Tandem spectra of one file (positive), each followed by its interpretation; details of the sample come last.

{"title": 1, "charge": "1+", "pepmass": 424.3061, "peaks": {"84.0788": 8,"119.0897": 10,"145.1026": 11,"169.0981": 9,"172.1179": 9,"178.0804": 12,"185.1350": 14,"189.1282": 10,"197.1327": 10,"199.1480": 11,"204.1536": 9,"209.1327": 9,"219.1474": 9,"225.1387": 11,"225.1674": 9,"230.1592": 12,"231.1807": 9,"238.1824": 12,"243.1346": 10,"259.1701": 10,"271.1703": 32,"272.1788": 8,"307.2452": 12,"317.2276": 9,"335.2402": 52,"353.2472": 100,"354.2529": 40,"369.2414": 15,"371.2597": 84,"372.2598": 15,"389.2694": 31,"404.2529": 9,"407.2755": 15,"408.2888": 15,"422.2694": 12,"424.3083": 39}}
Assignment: Composition C24H42NO5+; not identified further. Likely class: Steroids and steroid derivatives. Retention time: 313 s.
Structure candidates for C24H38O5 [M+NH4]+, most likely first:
- 26% 7-Ketodeoxycholic acid, CC(CCC(=O)O)C1CCC2C3C(=O)CC4CC(O)CCC4(C)C3CC(O)C12C
- 14% 3-alpha-7-beta-12-keto, CC(CCC(=O)O)C1CCC2C3C(O)CC4CC(O)CCC4(C)C3CC(=O)C12C
- 4% 3beta,7alpha,12alpha-Trihydroxychol-5-en-24-oic Acid, CC(CCC(=O)O)C1CCC2C3C(O)C=C4CC(O)CCC4(C)C3CC(O)C12C
- 56% none of these
Peak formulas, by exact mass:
- 145.1026 C11H13+
- 185.1350 C14H17+
- 189.1282 C13H17O+
- 197.1327 C15H17+
- 199.1480 C15H19+
- 209.1327 C16H17+
- 238.1824 C14H24NO2+
- 307.2452 C23H31+
- 335.2402 C24H31O+
- 353.2472 C24H33O2+
- 371.2597 C24H35O3+
- 389.2694 C24H37O4+
- 424.3083 precursor

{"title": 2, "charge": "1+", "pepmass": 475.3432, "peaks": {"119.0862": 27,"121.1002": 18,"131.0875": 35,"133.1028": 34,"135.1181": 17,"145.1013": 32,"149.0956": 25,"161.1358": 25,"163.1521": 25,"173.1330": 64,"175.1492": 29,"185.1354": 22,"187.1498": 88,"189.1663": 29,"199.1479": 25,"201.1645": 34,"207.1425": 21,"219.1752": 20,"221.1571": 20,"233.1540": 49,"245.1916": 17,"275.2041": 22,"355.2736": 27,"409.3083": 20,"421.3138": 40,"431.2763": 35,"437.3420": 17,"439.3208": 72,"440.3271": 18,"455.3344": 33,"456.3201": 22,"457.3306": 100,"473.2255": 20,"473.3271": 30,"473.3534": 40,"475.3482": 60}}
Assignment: Composition C29H47O5+; not identified further. Retention time: 343 s.
Peak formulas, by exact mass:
- 119.0862 C9H11+
- 131.0875 C10H11+
- 133.1028 C10H13+
- 135.1181 C10H15+
- 145.1013 C11H13+
- 173.1330 C13H17+
- 175.1492 C13H19+
- 187.1498 C14H19+
- 189.1663 C14H21+
- 199.1479 C15H19+
- 201.1645 C15H21+
- 219.1752 C15H23O+
- 233.1540 C15H21O2+
- 245.1916 C17H25O+
- 275.2041 C18H27O2+
- 421.3138 C29H41O2+
- 439.3208 C29H43O3+
- 457.3306 C29H45O4+
- 475.3482 precursor

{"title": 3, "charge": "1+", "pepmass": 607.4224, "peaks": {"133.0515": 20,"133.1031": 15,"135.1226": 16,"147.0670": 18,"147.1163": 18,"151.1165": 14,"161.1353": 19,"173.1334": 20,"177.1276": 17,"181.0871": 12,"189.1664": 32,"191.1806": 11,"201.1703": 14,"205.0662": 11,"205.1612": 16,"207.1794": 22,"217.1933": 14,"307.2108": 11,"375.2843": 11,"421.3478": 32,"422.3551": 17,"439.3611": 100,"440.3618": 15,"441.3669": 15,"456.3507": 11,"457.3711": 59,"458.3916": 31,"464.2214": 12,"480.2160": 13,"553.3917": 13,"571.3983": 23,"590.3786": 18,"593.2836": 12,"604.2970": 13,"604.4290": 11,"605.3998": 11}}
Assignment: Composition C35H59O8+; not identified further. Likely class: Prenol lipids. Retention time: 360 s.
Peak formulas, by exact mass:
- 133.0515 C5H9O4+
- 133.1031 C10H13+
- 147.0670 C6H11O4+
- 173.1334 C13H17+
- 177.1276 C12H17O+
- 181.0871 C10H13O3+
- 191.1806 C14H23+
- 205.0662 C15H9O+
- 205.1612 C14H21O+
- 307.2108 C15H31O6+
- 439.3611 C30H47O2+
- 457.3711 C30H49O3+
- 553.3917 C35H53O5+
- 571.3983 C35H55O6+

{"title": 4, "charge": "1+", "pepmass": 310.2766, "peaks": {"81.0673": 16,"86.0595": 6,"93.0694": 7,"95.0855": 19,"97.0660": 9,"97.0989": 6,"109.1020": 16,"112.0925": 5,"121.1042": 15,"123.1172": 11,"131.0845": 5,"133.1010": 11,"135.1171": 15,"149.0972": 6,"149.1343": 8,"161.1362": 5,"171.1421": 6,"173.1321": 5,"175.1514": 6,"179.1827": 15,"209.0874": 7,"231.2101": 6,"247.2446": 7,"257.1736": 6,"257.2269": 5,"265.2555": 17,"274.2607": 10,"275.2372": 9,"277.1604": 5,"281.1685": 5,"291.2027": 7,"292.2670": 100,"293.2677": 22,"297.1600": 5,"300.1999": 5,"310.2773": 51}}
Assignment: Composition C19H36NO2+; not identified further. Retention time: 395 s.
Peak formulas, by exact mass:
- 86.0595 C4H8NO+
- 93.0694 C7H9+
- 95.0855 C7H11+
- 97.0660 C6H9O+
- 109.1020 C8H13+
- 123.1172 C9H15+
- 133.1010 C10H13+
- 135.1171 C10H15+
- 149.0972 C10H13O+
- 149.1343 C11H17+
- 231.2101 C17H27+
- 247.2446 C18H31+
- 257.2269 C19H29+
- 265.2555 C18H33O+
- 275.2372 C19H31O+
- 292.2670 C19H34NO+
- 310.2773 precursor

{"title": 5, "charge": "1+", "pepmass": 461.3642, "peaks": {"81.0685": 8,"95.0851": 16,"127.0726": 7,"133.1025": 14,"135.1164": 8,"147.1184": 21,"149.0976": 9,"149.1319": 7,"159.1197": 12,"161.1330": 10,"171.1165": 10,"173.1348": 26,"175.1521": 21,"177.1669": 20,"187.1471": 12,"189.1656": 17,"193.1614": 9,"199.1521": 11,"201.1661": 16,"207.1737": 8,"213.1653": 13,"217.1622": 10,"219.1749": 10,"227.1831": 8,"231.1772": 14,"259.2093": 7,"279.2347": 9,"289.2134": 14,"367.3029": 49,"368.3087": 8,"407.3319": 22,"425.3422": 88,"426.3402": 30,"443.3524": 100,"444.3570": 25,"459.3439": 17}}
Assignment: Composition C29H49O4+; not identified further. Retention time: 403 s.
Peak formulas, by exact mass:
- 95.0851 C7H11+
- 133.1025 C10H13+
- 135.1164 C10H15+
- 147.1184 C11H15+
- 149.0976 C10H13O+
- 161.1330 C12H17+
- 171.1165 C13H15+
- 173.1348 C13H17+
- 189.1656 C14H21+
- 201.1661 C15H21+
- 213.1653 C16H21+
- 219.1749 C15H23O+
- 231.1772 C16H23O+
- 279.2347 C18H31O2+
- 367.3029 C26H39O+
- 407.3319 C29H43O+
- 425.3422 C29H45O2+
- 443.3524 C29H47O3+

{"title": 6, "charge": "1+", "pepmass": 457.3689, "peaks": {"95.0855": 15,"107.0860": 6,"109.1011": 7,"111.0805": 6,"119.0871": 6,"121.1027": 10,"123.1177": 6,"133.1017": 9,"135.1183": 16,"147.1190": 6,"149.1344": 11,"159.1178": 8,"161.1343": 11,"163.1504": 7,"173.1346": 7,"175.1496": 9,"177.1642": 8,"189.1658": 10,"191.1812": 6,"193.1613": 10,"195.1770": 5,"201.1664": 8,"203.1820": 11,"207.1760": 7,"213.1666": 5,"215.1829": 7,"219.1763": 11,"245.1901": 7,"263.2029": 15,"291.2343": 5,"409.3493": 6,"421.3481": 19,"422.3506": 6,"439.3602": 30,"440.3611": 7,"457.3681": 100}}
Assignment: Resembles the [M+H]+ spectrum of Soyaspongenol C (CC1(C)C=CC2(C)CCC3(C)C(=CCC4C5(C)CCC(O)C(C)(CO)C5CCC43C)C2C1, m/z 441.3727); the precursor differs by +O. Formula C30H48O3, [M+H]+. Treat the relationship as a lead only. Retention time: 435 s.
Peak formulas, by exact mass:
- 95.0855 C7H11+
- 107.0860 C8H11+
- 109.1011 C8H13+
- 111.0805 C7H11O+
- 119.0871 C9H11+
- 121.1027 C9H13+
- 123.1177 C9H15+
- 133.1017 C10H13+
- 135.1183 C10H15+
- 149.1344 C11H17+
- 159.1178 C12H15+
- 161.1343 C12H17+
- 173.1346 C13H17+
- 175.1496 C13H19+
- 177.1642 C13H21+
- 189.1658 C14H21+
- 191.1812 C14H23+
- 193.1613 C13H21O+
- 201.1664 C15H21+
- 203.1820 C15H23+
- 207.1760 C14H23O+
- 213.1666 C16H21+
- 219.1763 C15H23O+
- 245.1901 C17H25O+
- 263.2029 C17H27O2+
- 439.3602 C30H47O2+
- 457.3681 precursor

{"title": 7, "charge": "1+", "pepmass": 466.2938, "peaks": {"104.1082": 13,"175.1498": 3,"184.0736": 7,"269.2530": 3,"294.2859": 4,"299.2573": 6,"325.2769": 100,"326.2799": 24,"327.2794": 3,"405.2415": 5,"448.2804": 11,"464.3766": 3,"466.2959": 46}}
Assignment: Composition C22H45NO7P+; not identified further. Likely class: Glycerophospholipids. Retention time: 439 s.
Peak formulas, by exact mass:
- 104.1082 C5H14NO+
- 184.0736 C5H15NO4P+
- 299.2573 C18H35O3+
- 325.2769 C20H37O3+
- 405.2415 C20H38O6P+
- 466.2959 precursor

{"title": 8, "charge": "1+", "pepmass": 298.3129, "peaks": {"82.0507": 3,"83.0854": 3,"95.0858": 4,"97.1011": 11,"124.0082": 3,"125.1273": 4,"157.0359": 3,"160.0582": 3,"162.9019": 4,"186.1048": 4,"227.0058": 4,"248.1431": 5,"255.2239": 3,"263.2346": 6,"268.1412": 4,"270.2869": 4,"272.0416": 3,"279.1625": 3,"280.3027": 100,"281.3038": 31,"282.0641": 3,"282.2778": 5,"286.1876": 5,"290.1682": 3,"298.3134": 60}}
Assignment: Ion C19H40NO+, likely [M+H]+ of C19H39NO; structure open. Retention time: 458 s.
Peak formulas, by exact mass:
- 95.0858 C7H11+
- 97.1011 C7H13+
- 280.3027 C19H38N+
- 298.3134 precursor

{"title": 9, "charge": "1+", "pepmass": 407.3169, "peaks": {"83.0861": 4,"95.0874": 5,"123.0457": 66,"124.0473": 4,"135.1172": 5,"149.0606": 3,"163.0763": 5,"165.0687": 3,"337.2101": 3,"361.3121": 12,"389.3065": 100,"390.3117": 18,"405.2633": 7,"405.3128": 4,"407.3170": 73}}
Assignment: Ion C25H43O4+, likely [M+H]+ of C25H42O4; structure open. Retention time: 556 s.
Structure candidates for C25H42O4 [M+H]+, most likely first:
- 10% O=C(O)CCCCCCCCCCCCCCCCCCc1cc(O)cc(O)c1 (in silico)
- 90% none of these
Peak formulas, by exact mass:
- 123.0457 C7H7O2+
- 135.1172 C10H15+
- 163.0763 C10H11O2+
- 361.3121 C24H41O2+
- 389.3065 C25H41O3+
- 407.3170 precursor

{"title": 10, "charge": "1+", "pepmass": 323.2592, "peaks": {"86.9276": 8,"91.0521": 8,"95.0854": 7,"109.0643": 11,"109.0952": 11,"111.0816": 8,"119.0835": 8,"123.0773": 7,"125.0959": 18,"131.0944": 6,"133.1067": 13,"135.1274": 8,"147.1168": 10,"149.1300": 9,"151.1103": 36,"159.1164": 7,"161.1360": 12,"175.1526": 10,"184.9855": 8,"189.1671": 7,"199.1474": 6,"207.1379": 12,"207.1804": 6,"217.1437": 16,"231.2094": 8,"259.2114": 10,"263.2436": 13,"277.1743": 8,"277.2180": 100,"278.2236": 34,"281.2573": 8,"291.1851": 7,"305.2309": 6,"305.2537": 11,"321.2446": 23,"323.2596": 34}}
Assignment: Composition C20H35O3+; not identified further. Retention time: 596 s.
Peak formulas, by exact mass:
- 95.0854 C7H11+
- 109.0643 C7H9O+
- 111.0816 C7H11O+
- 125.0959 C8H13O+
- 147.1168 C11H15+
- 159.1164 C12H15+
- 207.1379 C13H19O2+
- 277.2180 C18H29O2+
- 323.2596 precursor

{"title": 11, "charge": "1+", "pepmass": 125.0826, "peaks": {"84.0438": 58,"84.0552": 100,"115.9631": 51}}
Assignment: Composition C5H9N4+; not identified further. Retention time: 640 s.
Peak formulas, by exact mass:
- 84.0552 C3H6N3+

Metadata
Organism or sample type: Mus musculus
Mass spectrometer: maXis
Strain: C57Bl/6
Extract: ethanol-water (9:1)
Genotype: Cd8a knockout
Health: NASH, adenomas, CD8KO
Method: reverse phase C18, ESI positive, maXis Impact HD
Treatment: normal chow diet
Antibiotics: none
Time: 11 months
Material: feces
Data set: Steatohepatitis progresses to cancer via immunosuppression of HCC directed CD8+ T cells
